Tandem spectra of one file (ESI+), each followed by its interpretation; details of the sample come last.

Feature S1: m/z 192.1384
[58.0653,124] <C3H8N+>
[105.0702,97] <C8H9+ (loss of C4H9NO)>
[105.9633,7]
[128.0193,26]
[133.0648,499] <C9H9O+ (loss of C3H9N)>
[146.0297,6]
[192.1381,1000] <precursor>
Ion formula C12H18NO+; adduct and structure open. Estimated probability 0.91. RT = 272 s.
Candidates for C12H18NO [M]+, with the chance of each: (4-acetylphenyl)methyl-trimethylazanium, CC(=O)c1ccc(C[N+](C)(C)C)cc1: 0.30; other: 0.70

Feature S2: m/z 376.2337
[74.0965,658]
[95.0857,136] <C7H11+>
[97.0651,714] <C6H9O+>
[99.0444,1000] <C5H7O2+>
[101.0600,244] <C5H9O2+>
[109.0651,185] <C7H9O+>
[115.0756,417] <C6H11O2+>
[121.1013,154] <C9H13+>
[123.0805,269] <C8H11O+>
[125.0597,121] <C7H9O2+>
[139.1116,167] <C9H15O+>
[157.0860,500] <C8H13O3+>
[169.0860,180] <C9H13O3+>
[341.1969,157] <C18H29O6+ (loss of H2O + NH3)>
Ion formula C18H34NO7+; adduct and structure open. Estimated probability 0.98. RT = 272 s

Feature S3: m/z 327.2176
[67.0543,325] <C5H7+>
[69.0699,472] <C5H9+>
[81.0700,666] <C6H9+>
[93.0701,503] <C7H9+>
[95.0858,538] <C7H11+>
[97.0651,361] <C6H9O+>
[107.0858,315] <C8H11+>
[109.0650,338] <C7H9O+>
[109.1014,276] <C8H13+>
[121.1013,391] <C9H13+>
[123.0805,577] <C8H11O+>
[151.0754,414] <C9H11O2+>
[273.1850,433] <C18H25O2+ (loss of 3 H2O)>
[291.1953,1000] <C18H27O3+ (loss of 2 H2O)>
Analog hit: FA 18:2;O3 | [M+H-H2O]+ | delta +15.9949 | +O. 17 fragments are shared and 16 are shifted. Ion formula C18H31O5+. Treat the relationship as a lead only. RT = 272 s

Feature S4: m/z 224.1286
[58.0653,102] <C3H8N+>
[60.0810,59] <C3H10N+>
[79.0543,62] <C6H7+>
[91.0544,37] <C7H7+>
[93.0701,204] <C7H9+>
[113.9639,186]
[119.0493,42] <C8H7O+>
[121.0649,154] <C8H9O+>
[131.9742,62]
[141.9586,170]
[159.9691,204]
[165.0546,323] <C9H9O3+ (loss of C3H9N)>
[200.9722,39]
[224.1283,1000] <precursor>
Ion formula C12H18NO3+; adduct and structure open. Estimated probability 1.00. RT = 274 s

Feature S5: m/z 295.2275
[69.0699,523] <C5H9+>
[85.0649,826] <C5H9O+>
[95.0858,749] <C7H11+>
[97.0651,501] <C6H9O+>
[107.0858,526] <C8H11+>
[109.1014,613] <C8H13+>
[121.1013,508] <C9H13+>
[123.0805,537] <C8H11O+>
[125.0962,747] <C8H13O+>
[127.0754,615]
[133.1012,639] <C10H13+>
[139.1117,511] <C9H15O+>
[277.2161,879] <C18H29O2+ (loss of H2O)>
[295.2272,1000] <precursor>
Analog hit: 1-methyl-4-(6-methylhept-5-en-2-yl)-2,3-dioxabicyclo[2.2.2]oct-5-ene | CC(C)=CCCC(C)C12C=CC(C)(CC1)OO2 | [M+H]+ | delta +58.0419 | +C3H6O. (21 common, 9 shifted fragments) That gives C18H30O3 ([M+H]+). The link is tentative. RT = 276 s

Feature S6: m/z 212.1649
[71.0492,289] <C4H7O+>
[85.0285,783] <C4H5O2+>
[93.0701,162] <C7H9+>
[97.0651,167] <C6H9O+>
[109.1014,135] <C8H13+>
[119.0856,372] <C9H11+ (loss of C3H11NO2)>
[133.1011,165] <C10H13+ (loss of C2H9NO2)>
[135.1167,451] <C10H15+ (loss of C2H7NO2)>
[137.0960,219] <C9H13O+ (loss of C3H9NO)>
[149.1325,246] <C11H17+ (loss of CH5NO2)>
[153.1274,363] <C10H17O+ (loss of C2H5NO)>
[177.1272,277] <C12H17O+ (loss of H2O + NH3)>
[195.1377,1000] <C12H19O2+ (loss of NH3)>
[212.1644,191] <precursor>
Ion formula C12H22NO2+; adduct and structure open. Estimated probability 0.96. RT = 276 s

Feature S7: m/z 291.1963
[81.0700,196] <C6H9+>
[93.0701,234] <C7H9+>
[95.0859,172] <C7H11+>
[107.0860,204] <C8H11+>
[109.0650,271] <C7H9O+>
[119.0857,174] <C9H11+>
[123.0806,171] <C8H11O+>
[125.0962,234] <C8H13O+>
[135.0805,210] <C9H11O+>
[145.1013,168] <C11H13+>
[151.0756,199] <C9H11O2+>
[233.1517,175]
[273.1853,547] <C18H25O2+ (loss of H2O)>
[291.1967,1000] <precursor>
Ion formula C18H27O3+; adduct and structure open. Estimated probability 1.00. RT = 277 s

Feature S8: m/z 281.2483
[69.0699,312] <C5H9+>
[81.0700,808] <C6H9+>
[95.0858,1000] <C7H11+>
[107.0858,357] <C8H11+>
[109.1014,737] <C8H13+>
[121.1013,516] <C9H13+>
[123.1169,330] <C9H15+>
[135.1168,355] <C10H15+>
[137.1324,317] <C10H17+>
[149.1326,405] <C11H17+>
[189.1637,376]
[245.2265,365] <C18H29+ (loss of 2 H2O)>
[263.2369,322] <C18H31O+ (loss of H2O)>
[281.2476,791] <precursor>
Ion formula C18H33O2+; adduct and structure open. Estimated probability 1.00. RT = 277 s

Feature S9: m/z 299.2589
[69.0699,441] <C5H9+>
[81.0700,767] <C6H9+>
[95.0859,1000] <C7H11+>
[107.0859,667] <C8H11+>
[109.1015,743] <C8H13+>
[111.0807,505] <C7H11O+>
[121.1013,717] <C9H13+>
[123.1168,491] <C9H15+>
[135.1168,420] <C10H15+>
[149.1324,468] <C11H17+>
[189.1636,495]
[245.2265,628] <C18H29+ (loss of 3 H2O)>
[263.2372,581] <C18H31O+ (loss of 2 H2O)>
[281.2471,530] <C18H33O2+ (loss of H2O)>
Ion formula C18H35O3+; adduct and structure open. Estimated probability 0.99. RT = 277 s

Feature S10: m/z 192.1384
[58.0653,129] <C3H8N+>
[105.0702,94] <C8H9+ (loss of C4H9NO)>
[105.9633,9]
[128.0193,26]
[133.0648,501] <C9H9O+ (loss of C3H9N)>
[146.0303,6]
[192.1381,1000] <precursor>
Ion formula C12H18NO+; adduct and structure open. Estimated probability 0.91. RT = 278 s.
Candidates for C12H18NO [M]+, with the chance of each: (4-acetylphenyl)methyl-trimethylazanium, CC(=O)c1ccc(C[N+](C)(C)C)cc1: 0.30; other: 0.70

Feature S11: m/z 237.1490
[81.0700,52] <C6H9+>
[107.0858,55] <C8H11+>
[109.0650,59] <C7H9O+>
[121.0650,46] <C8H9O+>
[123.0806,50] <C8H11O+>
[125.0962,139] <C8H13O+>
[137.0961,46] <C9H13O+>
[159.1168,211] <C12H15+ (loss of C2H6O3)>
[163.0752,66] <C10H11O2+ (loss of C4H10O)>
[177.1273,115] <C12H17O+ (loss of C2H4O2)>
[179.1067,81] <C11H15O2+ (loss of C3H6O)>
[181.0858,119] <C10H13O3+ (loss of C4H8)>
[219.1381,125] <C14H19O2+ (loss of H2O)>
[237.1486,1000] <precursor>
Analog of Walleminone (C=C1CC(O)C(O)C(C)C(=O)CC2C1CC2(C)C); mass difference -16.0313, -CH4. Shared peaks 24, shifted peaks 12. Likely C14H20O3, observed as [M+H]+. The formula is firmer than the structure. RT = 279 s

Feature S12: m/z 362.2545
[74.0965,1000]
[81.0701,169] <C6H9+>
[93.0702,208] <C7H9+>
[95.0858,292] <C7H11+>
[97.0651,282] <C6H9O+>
[99.0808,218] <C6H11O+>
[123.0805,284] <C8H11O+>
[125.0599,216] <C7H9O2+>
[125.0962,164] <C8H13O+>
[139.1117,302] <C9H15O+>
[169.0859,278] <C9H13O3+>
[273.1854,211] <C18H25O2+ (loss of H11NO4)>
[291.1953,368] <C18H27O3+ (loss of H9NO3)>
[309.2058,323] <C18H29O4+ (loss of 2 H2O + NH3)>
Ion formula C18H36NO6+; adduct and structure open. Estimated probability 1.00. RT = 279 s

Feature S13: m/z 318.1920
[55.0545,40]
[57.0337,45] <C3H5O+>
[73.0649,42] <C4H9O+>
[95.0858,57] <C7H11+>
[97.0651,364] <C6H9O+>
[99.0444,1000] <C5H7O2+>
[101.0601,95] <C5H9O2+>
[109.0651,53] <C7H9O+>
[115.0756,210] <C6H11O2+>
[123.0806,37]
[157.0860,428] <C8H13O3+>
[169.0858,37]
[258.1114,55]
[318.1914,171] <precursor>
Ion formula C15H28NO6+; adduct and structure open. Estimated probability 0.99. RT = 280 s

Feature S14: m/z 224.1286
[58.0654,87] <C3H8N+>
[60.0810,59] <C3H10N+>
[79.0543,62] <C6H7+>
[93.0702,194] <C7H9+>
[113.9639,170]
[119.0493,44] <C8H7O+>
[121.0649,156] <C8H9O+>
[131.9743,63]
[141.9587,164]
[155.9748,36]
[159.9691,201]
[165.0546,335] <C9H9O3+ (loss of C3H9N)>
[200.9722,46]
[224.1283,1000] <precursor>
Ion formula C12H18NO3+; adduct and structure open. Estimated probability 1.00. RT = 281 s

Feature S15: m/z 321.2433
[81.0701,1000] <C6H9+>
[93.0702,758] <C7H9+>
[95.0858,935] <C7H11+>
[97.0652,583] <C6H9O+>
[99.0808,695] <C6H11O+>
[107.0859,821] <C8H11+>
[109.0652,762] <C7H9O+>
[109.1014,846] <C8H13+>
[121.1013,896] <C9H13+>
[123.0806,612] <C8H11O+>
[123.1170,754] <C9H15+>
[125.0962,620] <C8H13O+>
[133.1012,583] <C10H13+>
[303.1626,539]
C20H33O3+; most likely C20H32O3 as [M+H]+. No structure assigned. Estimated probability 0.98. RT = 281 s

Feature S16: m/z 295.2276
[81.0700,610] <C6H9+>
[93.0702,453] <C7H9+>
[95.0858,664] <C7H11+>
[107.0858,519] <C8H11+>
[109.1015,872] <C8H13+>
[121.1013,603] <C9H13+>
[123.0806,863] <C8H11O+>
[123.1169,377] <C9H15+>
[125.0962,1000] <C8H13O+>
[133.1011,487] <C10H13+>
[173.1324,368]
[259.2060,371] <C18H27O+ (loss of 2 H2O)>
[277.2165,550] <C18H29O2+ (loss of H2O)>
[295.2272,505] <precursor>
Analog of 1-methyl-4-(6-methylhept-5-en-2-yl)-2,3-dioxabicyclo[2.2.2]oct-5-ene (CC(C)=CCCC(C)C12C=CC(C)(CC1)OO2); mass difference +58.0419, +C3H6O. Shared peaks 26, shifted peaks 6. So [M+H]+ of C18H30O3. Treat the relationship as a lead only. RT = 282 s

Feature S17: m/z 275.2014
[81.0700,83] <C6H9+>
[93.0702,110] <C7H9+>
[95.0859,117] <C7H11+>
[105.0703,188] <C8H9+>
[107.0859,104] <C8H11+>
[119.0857,172] <C9H11+>
[121.1013,91] <C9H13+>
[133.1012,229] <C10H13+>
[145.1013,93] <C11H13+>
[147.1169,342] <C11H15+>
[159.1166,84] <C12H15+>
[161.1325,91] <C12H17+>
[257.1905,118] <C18H25O+ (loss of H2O)>
[275.2008,1000] <precursor>
Ion formula C18H27O2+; adduct and structure open. Class: Fatty Acyls. Estimated probability 1.00. RT = 283 s

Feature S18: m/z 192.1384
[58.0653,140] <C3H8N+>
[105.0702,106] <C8H9+ (loss of C4H9NO)>
[105.9634,6]
[128.0193,22]
[133.0648,526] <C9H9O+ (loss of C3H9N)>
[146.0299,5]
[192.1381,1000] <precursor>
Ion formula C12H18NO+; adduct and structure open. Estimated probability 0.91. RT = 284 s.
Candidates for C12H18NO [M]+, with the chance of each: (4-acetylphenyl)methyl-trimethylazanium, CC(=O)c1ccc(C[N+](C)(C)C)cc1: 0.30; other: 0.70

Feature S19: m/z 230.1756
[67.0542,31]
[69.0699,51] <C5H9+>
[81.0700,50] <C6H9+>
[83.0856,84] <C6H11+>
[93.0701,44] <C7H9+>
[97.0651,32]
[107.0858,36]
[111.0807,34]
[149.1325,183] <C11H17+ (loss of CH7NO3)>
[166.1589,196] <C11H20N+ (loss of CH2O2 + H2O)>
[167.1429,88] <C11H19O+ (loss of CH5NO2)>
[184.1694,78] <C11H22NO+ (loss of CH2O2)>
[194.1535,42] <C12H20NO+ (loss of 2 H2O)>
[212.1644,1000] <C12H22NO2+ (loss of H2O)>
C12H24NO3+; most likely C12H23NO3 as [M+H]+. No structure assigned. Class: Fatty Acyls. Estimated probability 0.98. RT = 285 s.
Candidates for C12H23NO3 [M+H]+, with the chance of each: 12-amino-12-oxododecanoic acid, NC(=O)CCCCCCCCCCC(=O)O (in silico): 0.21; other: 0.79

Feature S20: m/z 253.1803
[85.0649,356] <C5H9O+>
[93.0702,159] <C7H9+>
[99.0444,212] <C5H7O2+>
[107.0858,169] <C8H11+>
[111.0807,854] <C7H11O+>
[113.0599,193] <C6H9O2+>
[125.0962,1000] <C8H13O+>
[149.1326,154] <C11H17+>
[177.1273,238] <C12H17O+ (loss of C3H8O2)>
[195.1378,153] <C12H19O2+ (loss of C3H6O)>
[212.1645,256]
[217.1588,188] <C15H21O+ (loss of 2 H2O)>
[235.1695,294] <C15H23O2+ (loss of H2O)>
[253.1810,312] <precursor>
Ion formula C15H25O3+; adduct and structure open. Estimated probability 1.00. RT = 286 s

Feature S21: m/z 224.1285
[58.0653,101] <C3H8N+>
[60.0809,53] <C3H10N+>
[79.0543,61] <C6H7+>
[91.0543,34] <C7H7+>
[93.0701,201] <C7H9+>
[113.9639,162]
[119.0493,47] <C8H7O+>
[121.0649,152] <C8H9O+>
[131.9742,55]
[141.9586,157]
[159.9691,192]
[165.0546,336] <C9H9O3+ (loss of C3H9N)>
[166.0944,65]
[224.1283,1000] <precursor>
Ion formula C12H18NO3+; adduct and structure open. Estimated probability 1.00. RT = 287 s

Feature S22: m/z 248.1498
[55.0545,77] <C4H7+>
[69.0699,240] <C5H9+>
[71.0492,438] <C4H7O+>
[72.0808,92]
[73.0648,56] <C4H9O+>
[79.0543,53] <C6H7+>
[97.0651,1000] <C6H9O+>
[99.0444,447] <C5H7O2+>
[111.0807,33]
[115.0756,610] <C6H11O2+>
[117.0548,607] <C5H9O3+>
[131.0703,92] <C6H11O3+>
[148.1121,26]
[155.1066,30]
C11H22NO5+; most likely C11H18O5 as [M+NH4]+. No structure assigned. Estimated probability 0.98. RT = 287 s

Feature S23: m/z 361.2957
[81.0700,980] <C6H9+>
[85.0649,479] <C5H9O+>
[93.0701,452] <C7H9+>
[95.0858,834] <C7H11+>
[99.0807,424] <C6H11O+>
[107.0858,430] <C8H11+>
[109.1014,857] <C8H13+>
[121.1013,894] <C9H13+>
[123.1169,1000] <C9H15+>
[135.1168,495] <C10H15+>
[149.1325,600] <C11H17+>
[189.1636,475] <C14H21+>
[307.2633,816] <C20H35O2+ (loss of 3 H2O)>
[325.2741,541] <C20H37O3+ (loss of 2 H2O)>
C20H41O5+; most likely C20H40O5 as [M+H]+. No structure assigned. Estimated probability 0.95. RT = 288 s

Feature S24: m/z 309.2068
[59.0494,379]
[67.0543,340] <C5H7+>
[81.0700,467] <C6H9+>
[93.0702,477] <C7H9+>
[95.0858,410] <C7H11+>
[99.0808,303] <C6H11O+>
[107.0858,318] <C8H11+>
[109.1015,278] <C8H13+>
[121.1013,345] <C9H13+>
[123.0806,383] <C8H11O+>
[133.1012,278] <C10H13+>
[273.1850,658] <C18H25O2+ (loss of 2 H2O)>
[291.1952,1000] <C18H27O3+ (loss of H2O)>
[309.2065,771] <precursor>
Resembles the [M+H-2H2O]+ spectrum of FA 18:2;O3 (m/z 293.2111); the precursor differs by +O. (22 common, 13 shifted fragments) That gives C18H29O4+. Probably an extra oxygen (hydroxylated or oxidized form); the site is not known. Treat the relationship as a lead only. RT = 289 s

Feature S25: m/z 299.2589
[81.0700,900] <C6H9+>
[93.0702,471] <C7H9+>
[95.0858,1000] <C7H11+>
[107.0859,573] <C8H11+>
[109.1015,839] <C8H13+>
[111.0807,655] <C7H11O+>
[113.0600,982] <C6H9O2+>
[121.1013,767] <C9H13+>
[123.0806,650] <C8H11O+>
[125.0961,701] <C8H13O+>
[179.1067,537]
[245.2269,466] <C18H29+ (loss of 3 H2O)>
[263.1642,574]
[281.2475,542] <C18H33O2+ (loss of H2O)>
Ion formula C18H35O3+; adduct and structure open. Estimated probability 0.98. RT = 290 s

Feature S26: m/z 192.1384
[58.0653,132] <C3H8N+>
[105.0701,100] <C8H9+ (loss of C4H9NO)>
[105.9634,8]
[128.0193,27]
[133.0647,506] <C9H9O+ (loss of C3H9N)>
[146.0299,6]
[174.0910,5]
[192.1381,1000] <precursor>
Ion formula C12H18NO+; adduct and structure open. Estimated probability 0.91. RT = 291 s.
Candidates for C12H18NO [M]+, with the chance of each: (4-acetylphenyl)methyl-trimethylazanium, CC(=O)c1ccc(C[N+](C)(C)C)cc1: 0.30; other: 0.70

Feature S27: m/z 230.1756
[69.0699,55] <C5H9+>
[81.0700,41] <C6H9+>
[83.0857,83] <C6H11+>
[93.0701,42] <C7H9+>
[95.0861,40] <C7H11+>
[107.0856,44] <C8H11+>
[111.0807,40] <C7H11O+>
[149.1325,153] <C11H17+ (loss of CH7NO3)>
[166.1591,175] <C11H20N+ (loss of CH2O2 + H2O)>
[167.1428,73] <C11H19O+ (loss of CH5NO2)>
[184.1695,78] <C11H22NO+ (loss of CH2O2)>
[194.1531,35]
[212.1646,1000] <C12H22NO2+ (loss of H2O)>
[213.1482,33]
C12H24NO3+; most likely C12H23NO3 as [M+H]+. No structure assigned. Class: Fatty Acyls. Estimated probability 0.97. RT = 291 s.
Candidates for C12H23NO3 [M+H]+, with the chance of each: 12-amino-12-oxododecanoic acid, NC(=O)CCCCCCCCCCC(=O)O (in silico): 0.21; other: 0.79

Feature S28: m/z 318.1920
[95.0858,184] <C7H11+>
[97.0651,1000] <C6H9O+>
[99.0444,676] <C5H7O2+>
[101.0601,628] <C5H9O2+>
[109.0650,144] <C7H9O+>
[111.0807,206] <C7H11O+>
[113.0599,348] <C6H9O2+>
[115.0756,564] <C6H11O2+>
[123.0806,215] <C8H11O+>
[137.0960,225] <C9H13O+>
[157.0860,207] <C8H13O3+>
[223.1331,189] <C13H19O3+ (loss of C2H9NO3)>
[241.1439,188] <C13H21O4+ (loss of C2H7NO2)>
[253.9878,198]
Ion formula C15H28NO6+; adduct and structure open. Estimated probability 0.98. RT = 292 s

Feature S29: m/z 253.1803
[85.0649,305] <C5H9O+>
[93.0701,134] <C7H9+>
[95.0858,135] <C7H11+>
[99.0443,254] <C5H7O2+>
[99.0808,156] <C6H11O+>
[107.0859,175] <C8H11+>
[111.0807,1000] <C7H11O+>
[121.1013,150] <C9H13+>
[125.0962,850] <C8H13O+>
[177.1273,206] <C12H17O+ (loss of C3H8O2)>
[193.1221,143] <C12H17O2+ (loss of C3H8O)>
[195.1379,167] <C12H19O2+ (loss of C3H6O)>
[235.1695,287] <C15H23O2+ (loss of H2O)>
[253.1795,296] <precursor>
Ion formula C15H25O3+; adduct and structure open. Estimated probability 1.00. RT = 292 s

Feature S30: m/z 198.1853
[55.0545,175] <C4H7+>
[57.0701,173] <C4H9+>
[69.0699,240] <C5H9+>
[81.0700,202] <C6H9+>
[83.0857,591] <C6H11+>
[97.0651,168] <C6H9O+>
[97.1015,436] <C7H13+>
[100.0760,182] <C5H10NO+ (loss of C7H14)>
[107.0859,205] <C8H11+ (loss of C4H13NO)>
[114.0916,198] <C6H12NO+ (loss of C6H12)>
[121.1014,176] <C9H13+ (loss of C3H11NO)>
[163.1481,672] <C12H19+ (loss of H2O + NH3)>
[181.1586,444] <C12H21O+ (loss of NH3)>
[198.1851,1000] <precursor>
Ion formula C12H24NO+; adduct and structure open. Estimated probability 1.00. RT = 293 s

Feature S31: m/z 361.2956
[74.0965,402]
[81.0701,1000] <C6H9+>
[85.0650,471] <C5H9O+>
[93.0701,500] <C7H9+>
[95.0859,763] <C7H11+>
[97.0652,418] <C6H9O+>
[107.0859,511] <C8H11+>
[109.1015,817] <C8H13+>
[121.1014,840] <C9H13+>
[123.1170,889] <C9H15+>
[135.1168,452] <C10H15+>
[147.1171,399] <C11H15+>
[149.1326,535] <C11H17+>
[307.2635,626] <C20H35O2+ (loss of 3 H2O)>
C20H41O5+; most likely C20H40O5 as [M+H]+. No structure assigned. Estimated probability 0.94. RT = 294 s

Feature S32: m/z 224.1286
[58.0653,91] <C3H8N+>
[60.0810,57] <C3H10N+>
[79.0543,59] <C6H7+>
[93.0701,193] <C7H9+>
[113.9639,152]
[119.0493,41] <C8H7O+>
[121.0649,146] <C8H9O+>
[131.9743,47]
[141.9587,154]
[155.9747,34]
[159.9691,189]
[165.0546,334] <C9H9O3+ (loss of C3H9N)>
[200.9722,40]
[224.1283,1000] <precursor>
Ion formula C12H18NO3+; adduct and structure open. Estimated probability 1.00. RT = 295 s

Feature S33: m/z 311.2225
[71.0492,549] <C4H7O+>
[85.0649,427] <C5H9O+>
[107.0858,819] <C8H11+>
[109.1015,382] <C8H13+>
[123.0805,578] <C8H11O+>
[125.0962,407] <C8H13O+>
[127.1118,683] <C8H15O+>
[155.1067,548] <C9H15O2+>
[165.1274,362] <C11H17O+>
[175.1480,495] <C13H19+>
[193.1585,882] <C13H21O+>
[211.1692,1000] <C13H23O2+>
[275.2004,556] <C18H27O2+ (loss of 2 H2O)>
[293.2109,740] <C18H29O3+ (loss of H2O)>
Ion formula C18H31O4+; adduct and structure open. Estimated probability 1.00. RT = 296 s

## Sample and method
Organism listed for the study: Cyanobacteria
Instrument: Q Exactive
Preparation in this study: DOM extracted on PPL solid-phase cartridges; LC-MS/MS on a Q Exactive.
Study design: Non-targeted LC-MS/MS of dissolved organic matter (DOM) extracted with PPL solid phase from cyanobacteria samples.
Material: dissolved organic matter PPL extract
Extract: PPL solid phase extraction
Project: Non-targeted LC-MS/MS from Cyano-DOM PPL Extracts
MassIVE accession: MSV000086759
